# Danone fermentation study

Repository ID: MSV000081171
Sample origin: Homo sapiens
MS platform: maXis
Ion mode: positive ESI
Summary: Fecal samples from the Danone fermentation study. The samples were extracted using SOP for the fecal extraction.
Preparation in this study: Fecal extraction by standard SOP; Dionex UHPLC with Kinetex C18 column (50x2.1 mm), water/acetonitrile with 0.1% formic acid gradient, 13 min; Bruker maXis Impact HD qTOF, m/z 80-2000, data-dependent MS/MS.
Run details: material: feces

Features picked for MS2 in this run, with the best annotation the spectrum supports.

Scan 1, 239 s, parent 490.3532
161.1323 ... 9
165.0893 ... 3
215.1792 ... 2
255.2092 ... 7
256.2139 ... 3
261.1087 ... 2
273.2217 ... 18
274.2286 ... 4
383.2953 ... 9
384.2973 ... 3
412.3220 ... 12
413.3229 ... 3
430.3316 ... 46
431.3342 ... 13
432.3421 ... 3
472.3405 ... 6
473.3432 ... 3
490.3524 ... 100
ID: C29H48NO5+; most likely C29H47NO5 as [M+H]+. No structure assigned. Class: Steroids and steroid derivatives.
Candidates for C29H47NO5 [M+H]+, with the chance of each: CC(=O)OC1CC(CO)CNC12OC1CC3C4CCC5CC(O)CCC5(C)C4CCC3(C)C1C2C (in silico): 15%; CC(=O)OC1CCC2(C)C(CCC3C2CCC2(C)C3CC3OC4(NCC(CO)CC4O)C(C)C32)C1 (in silico): 3%; something else: 82%

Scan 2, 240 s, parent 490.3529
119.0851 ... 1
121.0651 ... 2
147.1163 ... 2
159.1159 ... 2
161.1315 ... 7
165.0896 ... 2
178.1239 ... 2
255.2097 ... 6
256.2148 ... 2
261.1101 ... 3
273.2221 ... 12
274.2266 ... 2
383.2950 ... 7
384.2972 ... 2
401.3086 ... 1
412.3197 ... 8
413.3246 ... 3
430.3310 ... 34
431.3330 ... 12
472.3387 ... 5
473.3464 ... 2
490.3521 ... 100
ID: C29H48NO5+; most likely C29H47NO5 as [M+H]+. No structure assigned. Class: Steroids and steroid derivatives.
Candidates for C29H47NO5 [M+H]+, with the chance of each: CC(=O)OC1CC(CO)CNC12OC1CC3C4CCC5CC(O)CCC5(C)C4CCC3(C)C1C2C (in silico): 15%; CC(=O)OC1CCC2(C)C(CCC3C2CCC2(C)C3CC3OC4(NCC(CO)CC4O)C(C)C32)C1 (in silico): 3%; something else: 82%

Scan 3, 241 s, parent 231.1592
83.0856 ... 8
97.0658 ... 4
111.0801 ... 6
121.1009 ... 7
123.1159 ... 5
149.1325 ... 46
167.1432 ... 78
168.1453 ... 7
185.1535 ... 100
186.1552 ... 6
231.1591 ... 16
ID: C12H23O4+; most likely C12H22O4 as [M+H]+. No structure assigned.

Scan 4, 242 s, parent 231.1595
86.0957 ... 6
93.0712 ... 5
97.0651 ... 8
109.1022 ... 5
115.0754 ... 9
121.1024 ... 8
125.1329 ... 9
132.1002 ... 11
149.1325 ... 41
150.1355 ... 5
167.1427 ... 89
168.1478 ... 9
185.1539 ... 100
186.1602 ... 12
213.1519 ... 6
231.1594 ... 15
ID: C12H23O4+; most likely C12H22O4 as [M+H]+. No structure assigned.

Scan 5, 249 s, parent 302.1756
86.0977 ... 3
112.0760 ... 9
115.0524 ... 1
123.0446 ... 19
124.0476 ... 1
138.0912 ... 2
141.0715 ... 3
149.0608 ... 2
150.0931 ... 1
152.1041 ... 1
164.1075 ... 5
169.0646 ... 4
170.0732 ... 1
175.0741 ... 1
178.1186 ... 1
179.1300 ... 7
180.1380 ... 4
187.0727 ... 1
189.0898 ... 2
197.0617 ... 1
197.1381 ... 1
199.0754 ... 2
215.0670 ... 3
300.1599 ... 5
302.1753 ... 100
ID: C18H24NO3+; most likely C18H23NO3 as [M+H]+. No structure assigned.
Candidates for C18H23NO3 [M+H]+, with the chance of each: O=C(C=CC=CCCc1ccc(O)c(O)c1)N1CCCCC1 (in silico): 20%; something else: 80%

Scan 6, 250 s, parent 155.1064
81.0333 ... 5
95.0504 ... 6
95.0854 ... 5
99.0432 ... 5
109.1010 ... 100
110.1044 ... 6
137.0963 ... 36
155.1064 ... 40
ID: C9H15O2+; most likely C9H14O2 as [M+H]+. No structure assigned.
Candidates for C9H14O2 [M+H]+, with the chance of each: 2-nonen-4-olide, CCCCCC1C=CC(=O)O1: 43%; 2-butan-2-yl-2,3-dihydropyran-6-one, CCC(C)C1CC=CC(=O)O1: 5%; 2-butyl-3-methyl-2H-furan-5-one, CCCCC1OC(=O)C=C1C: 3%; something else: 49%

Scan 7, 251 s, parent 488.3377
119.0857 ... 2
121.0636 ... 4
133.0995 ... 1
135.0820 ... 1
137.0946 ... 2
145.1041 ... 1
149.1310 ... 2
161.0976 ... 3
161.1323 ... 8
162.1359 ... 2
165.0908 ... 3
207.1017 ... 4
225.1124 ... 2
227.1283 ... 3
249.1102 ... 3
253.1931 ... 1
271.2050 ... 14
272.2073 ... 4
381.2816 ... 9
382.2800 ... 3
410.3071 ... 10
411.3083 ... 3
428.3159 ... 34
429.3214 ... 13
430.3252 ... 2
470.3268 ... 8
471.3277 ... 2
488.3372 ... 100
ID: C29H46NO5+; most likely C29H45NO5 as [M+H]+. No structure assigned. Class: Steroids and steroid derivatives.

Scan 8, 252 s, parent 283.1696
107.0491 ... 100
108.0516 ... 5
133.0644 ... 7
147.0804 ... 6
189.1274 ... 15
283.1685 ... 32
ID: Ion formula C19H23O2+; adduct and structure open.
Candidates for C19H24O3 [M+H-H2O]+, with the chance of each: Centrolobol, Oc1ccc(CCCCC(O)CCc2ccc(O)cc2)cc1: 10%; something else: 90%

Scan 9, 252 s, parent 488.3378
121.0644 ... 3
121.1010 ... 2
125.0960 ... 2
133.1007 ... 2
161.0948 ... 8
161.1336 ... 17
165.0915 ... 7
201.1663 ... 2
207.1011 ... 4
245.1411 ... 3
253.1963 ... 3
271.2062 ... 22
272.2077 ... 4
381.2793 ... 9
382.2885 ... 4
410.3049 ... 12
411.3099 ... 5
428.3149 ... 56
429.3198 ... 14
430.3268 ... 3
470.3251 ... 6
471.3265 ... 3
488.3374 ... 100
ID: C29H46NO5+; most likely C29H45NO5 as [M+H]+. No structure assigned. Class: Steroids and steroid derivatives.

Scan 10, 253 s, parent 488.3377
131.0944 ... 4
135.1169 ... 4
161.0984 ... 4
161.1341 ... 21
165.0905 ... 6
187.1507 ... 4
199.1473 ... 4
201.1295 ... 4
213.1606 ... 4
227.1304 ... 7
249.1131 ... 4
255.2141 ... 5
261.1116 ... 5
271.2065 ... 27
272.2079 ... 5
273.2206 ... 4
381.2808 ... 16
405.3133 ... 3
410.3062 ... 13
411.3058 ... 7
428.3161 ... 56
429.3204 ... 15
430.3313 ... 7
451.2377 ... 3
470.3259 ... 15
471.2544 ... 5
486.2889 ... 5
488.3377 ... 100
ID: C29H46NO5+; most likely C29H45NO5 as [M+H]+. No structure assigned. Class: Steroids and steroid derivatives.

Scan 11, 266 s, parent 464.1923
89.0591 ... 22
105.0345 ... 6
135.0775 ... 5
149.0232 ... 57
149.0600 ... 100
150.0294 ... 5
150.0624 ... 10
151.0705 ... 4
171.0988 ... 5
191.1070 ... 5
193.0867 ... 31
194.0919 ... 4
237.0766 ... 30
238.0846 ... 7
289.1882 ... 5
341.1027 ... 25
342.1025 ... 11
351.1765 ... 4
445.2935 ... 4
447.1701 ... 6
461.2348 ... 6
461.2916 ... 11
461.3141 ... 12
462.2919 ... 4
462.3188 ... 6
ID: C23H30NO9+; most likely C23H26O9 as [M+NH4]+. No structure assigned.
Candidates for C23H26O9 [M+NH4]+, with the chance of each: O=C(OCCOCCOC(=O)c1ccccc1C(=O)OCCOCCO)c1ccccc1 (in silico): 23%; something else: 77%

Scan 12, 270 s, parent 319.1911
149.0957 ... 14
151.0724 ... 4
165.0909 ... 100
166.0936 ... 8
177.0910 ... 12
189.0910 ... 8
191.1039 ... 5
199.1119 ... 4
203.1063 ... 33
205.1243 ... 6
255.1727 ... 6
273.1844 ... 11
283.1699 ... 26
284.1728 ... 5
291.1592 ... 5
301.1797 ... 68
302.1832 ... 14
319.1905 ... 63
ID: C19H27O4+; most likely C19H26O4 as [M+H]+. No structure assigned.
Candidates for C19H26O4 [M+H]+, with the chance of each: Cc1c(C)c2c(c(C)c1O)C=CC(C)(CCCC(C)C(=O)O)O2 (in silico): 12%; something else: 88%

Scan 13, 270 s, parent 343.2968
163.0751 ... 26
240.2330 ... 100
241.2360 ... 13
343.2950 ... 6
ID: Ion formula C19H39N2O3+; adduct and structure open. Class: Carboxylic acids and derivatives.

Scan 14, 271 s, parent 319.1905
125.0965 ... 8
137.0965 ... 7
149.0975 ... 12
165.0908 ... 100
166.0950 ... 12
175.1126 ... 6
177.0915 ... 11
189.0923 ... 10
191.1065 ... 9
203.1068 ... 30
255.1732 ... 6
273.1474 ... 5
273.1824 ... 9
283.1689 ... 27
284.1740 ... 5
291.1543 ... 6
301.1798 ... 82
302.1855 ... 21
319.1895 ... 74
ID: C19H27O4+; most likely C19H26O4 as [M+H]+. No structure assigned.
Candidates for C19H26O4 [M+H]+, with the chance of each: Cc1c(C)c2c(c(C)c1O)C=CC(C)(CCCC(C)C(=O)O)O2 (in silico): 11%; something else: 89%

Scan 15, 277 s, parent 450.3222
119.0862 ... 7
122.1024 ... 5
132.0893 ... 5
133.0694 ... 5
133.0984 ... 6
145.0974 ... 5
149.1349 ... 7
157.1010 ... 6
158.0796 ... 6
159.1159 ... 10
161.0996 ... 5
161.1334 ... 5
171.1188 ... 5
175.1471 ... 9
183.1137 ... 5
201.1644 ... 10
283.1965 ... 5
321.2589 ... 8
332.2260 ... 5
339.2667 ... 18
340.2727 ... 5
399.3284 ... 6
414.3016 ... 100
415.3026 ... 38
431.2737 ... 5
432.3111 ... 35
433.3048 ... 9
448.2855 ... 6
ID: Glycoursodeoxycholic acid, CC(CCC(=O)NCC(=O)O)C1CCC2C3C(O)CC4CC(O)CCC4(C)C3CCC12C or a close isomer (C26H43NO5, [M+H]+). Class: Steroids and steroid derivatives.

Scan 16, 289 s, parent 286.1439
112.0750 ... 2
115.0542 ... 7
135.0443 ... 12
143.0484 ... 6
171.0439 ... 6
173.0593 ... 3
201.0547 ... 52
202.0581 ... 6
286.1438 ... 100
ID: [M+H]+ of Piperine (C17H19NO3); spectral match. O=C(C=CC=Cc1ccc2c(c1)OCO2)N1CCCCC1

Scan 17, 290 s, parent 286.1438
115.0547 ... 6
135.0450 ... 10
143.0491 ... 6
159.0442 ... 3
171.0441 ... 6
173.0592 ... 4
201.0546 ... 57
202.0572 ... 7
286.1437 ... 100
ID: [M+H]+, C17H19NO3, O=C(C=CC=Cc1ccc2c(c1)OCO2)N1CCCCC1, Piperine [level 2]. (Alkaloids and derivatives)

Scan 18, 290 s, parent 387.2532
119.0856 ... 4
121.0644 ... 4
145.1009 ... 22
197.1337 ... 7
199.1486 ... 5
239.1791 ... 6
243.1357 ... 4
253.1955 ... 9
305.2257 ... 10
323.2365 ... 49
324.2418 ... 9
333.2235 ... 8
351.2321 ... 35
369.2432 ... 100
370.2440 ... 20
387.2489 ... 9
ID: Level 3: related to the [M+H]+ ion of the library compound, CC(CCC(=O)OCC=CCO)C1CCC2C3C(=O)CC4CC(O)CCC4(C)C3CC(=O)C12C, with -C4H8O2 (-88.0524 Da). Formula C24H34O4, [M+H]+. Treat the relationship as a lead only.

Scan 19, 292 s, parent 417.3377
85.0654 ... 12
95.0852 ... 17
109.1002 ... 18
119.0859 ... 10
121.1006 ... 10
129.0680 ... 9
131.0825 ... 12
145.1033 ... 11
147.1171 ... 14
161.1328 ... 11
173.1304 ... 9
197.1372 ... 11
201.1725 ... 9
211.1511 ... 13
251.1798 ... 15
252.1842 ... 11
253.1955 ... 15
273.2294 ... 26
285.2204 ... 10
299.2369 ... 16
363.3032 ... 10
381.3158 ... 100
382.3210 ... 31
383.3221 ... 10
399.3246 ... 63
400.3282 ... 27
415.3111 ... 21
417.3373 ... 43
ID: Ion formula C27H45O3+; adduct and structure open. Class: Steroids and steroid derivatives.
Candidates, with the chance of each: Calcitriol, C=C1C(=CC=C2CCCC3(C)C2CCC3C(C)CCCC(C)(C)O)CC(O)CC1O as [M+H]+: 10%; Secalciferol, C=C1CCC(O)CC1=CC=C1CCCC2(C)C1CCC2C(C)CCC(O)C(C)(C)O as [M+H]+: 6%; 5beta-Bufol, CC(CCCC(C)(O)CO)C1CCC2C3C(O)CC4CC(O)CCC4(C)C3CC(O)C12C as [M+H-2H2O]+: 4%; something else: 80%

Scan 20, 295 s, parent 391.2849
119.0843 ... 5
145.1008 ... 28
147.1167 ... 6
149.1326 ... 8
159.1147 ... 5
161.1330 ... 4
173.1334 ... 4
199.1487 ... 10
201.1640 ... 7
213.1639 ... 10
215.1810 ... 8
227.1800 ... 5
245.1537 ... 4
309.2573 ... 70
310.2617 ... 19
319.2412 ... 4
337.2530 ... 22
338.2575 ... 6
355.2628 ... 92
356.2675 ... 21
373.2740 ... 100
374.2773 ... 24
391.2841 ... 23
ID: C24H38O4, seen as [M+H]+. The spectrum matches 12-Ketolithocholic acid, CC(CCC(=O)O)C1CCC2C3CCC4CC(O)CCC4(C)C3CC(=O)C12C (MSI level 2).

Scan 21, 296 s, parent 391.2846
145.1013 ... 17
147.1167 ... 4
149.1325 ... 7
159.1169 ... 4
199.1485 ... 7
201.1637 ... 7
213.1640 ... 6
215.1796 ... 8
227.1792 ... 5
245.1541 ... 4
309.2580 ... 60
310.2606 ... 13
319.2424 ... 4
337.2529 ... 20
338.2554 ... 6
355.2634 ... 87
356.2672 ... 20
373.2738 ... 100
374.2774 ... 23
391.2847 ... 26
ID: [M+H]+ of 12-Ketolithocholic acid (C24H38O4); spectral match. C1CC2C(CC(=O)C3(C)C(C(C)CCC(=O)O)CCC23)C2(C)CCC(O)CC12. Compound class: Steroids and steroid derivatives.

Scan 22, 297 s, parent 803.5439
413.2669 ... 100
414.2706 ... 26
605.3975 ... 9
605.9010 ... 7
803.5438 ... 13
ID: Ion formula C48H76NaO8+; adduct and structure open. Class: Steroids and steroid derivatives.
